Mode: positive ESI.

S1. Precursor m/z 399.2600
229.154 [100] "C11H21N2O3+ (C8H14N2O2 lost)" / 116.072 [26] / 143.117 [18] "C7H15N2O+" / 160.041 [18] / 120.079 [16] / 159.092 [13] "C10H11N2+" / 230.159 [13] / 173.074 [12] / 136.076 [11] "C8H10NO+" / 213.124 [10] "C10H17N2O3+ (C9H18N2O2 lost)"
Interpretation: Ion formula C19H35N4O5+; adduct and structure open. It comes off at 114 s.
Candidates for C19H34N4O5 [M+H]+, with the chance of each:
CCC(C)C(NC(=O)C1CCCN1C(=O)C(NC(=O)C(C)N)C(C)C)C(=O)O (15%)
something else (85%)

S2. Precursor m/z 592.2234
209.132 [100] "C16H17+" / 333.221 [42] "C24H29O+" / 476.245 [42] "C23H40O8S+•" / 351.230 [31] / 210.137 [22] / 160.041 [14] / 334.224 [13] / 126.022 [12] "C2H8NO3S+" / 477.249 [11] / 227.141 [10]
Interpretation: Ion formula C26H42NO10S2+; adduct and structure open. Class: Steroids and steroid derivatives. It comes off at 121 s.

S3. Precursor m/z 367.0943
105.034 [100] "C7H5O+" / 160.043 [99] "C6H10NO2S+" / 114.037 [81] "C5H8NS+" / 128.052 [36] / 106.037 [23] / 174.059 [21] "C7H12NO2S+ (C9H7NO4 lost)" / 162.055 [16] "C9H8NO2+" / 277.101 [11] "C14H17N2O2S+ (C2H2O4 lost)" / 87.028 [9] / 323.109 [9]
Interpretation: Likely formula C16H18N2O6S ([M+H]+, ion C16H19N2O6S+). It comes off at 131 s.
Candidates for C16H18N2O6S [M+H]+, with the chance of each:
CC1(C)SC(C(NC(=O)C(=O)c2ccccc2)C(=O)O)NC1C(=O)O (in silico) (15%)
CC1(C)SC(C(=O)C(NC(=O)c2ccccc2)C(=O)O)NC1C(=O)O (in silico) (5%)
something else (80%)

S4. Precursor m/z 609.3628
397.310 [100] "C27H41O2+" / 415.319 [42] "C27H43O3+ (C6H10O7 lost)" / 398.314 [40] / 141.017 [26] "C6H5O4+" / 379.302 [21] / 160.043 [21] / 173.096 [21] "C12H13O+" / 209.132 [20] "C16H17+" / 213.124 [19] / 255.207 [19]
Interpretation: Ion formula C33H53O10+; adduct and structure open. Class: Steroids and steroid derivatives. It comes off at 151 s.

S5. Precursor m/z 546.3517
184.075 [100] "C12H10NO+" / 341.305 [67] "C21H41O3+" / 146.982 [52] "C2H5NaO4P+" / 461.265 [34] "C21H43NaO7P+ (C5H11N lost)" / 487.277 [34] "C23H45NaO7P+ (C3H9N lost)" / 104.106 [26] "C5H14NO+" / 208.001 [19] / 195.003 [17] "C3H9NaO6P+" / 342.303 [13] / 546.349 [12] "C26H54NNaO7P+ precursor"
Interpretation: Ion formula C26H54NNaO7P+; adduct and structure open. Class: Glycerophospholipids. It comes off at 246 s.

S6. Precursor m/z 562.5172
264.267 [100] "C18H34N+" / 265.272 [40] / 282.281 [27] / 165.092 [14] / 199.107 [12] / 283.286 [11] / 266.272 [11] / 104.107 [9] "C5H14NO+" / 306.234 [9] / 166.096 [9]
Interpretation: [M+H]+ of Cer 36:3;O2, C36H67NO3. It comes off at 398 s.

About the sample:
Sample origin: Mus musculus
MS platform: impact
Material: feces
Genotype: ApoE knockout
Data set: ApoE-Knockout Mice Hypoxia Antibiotics
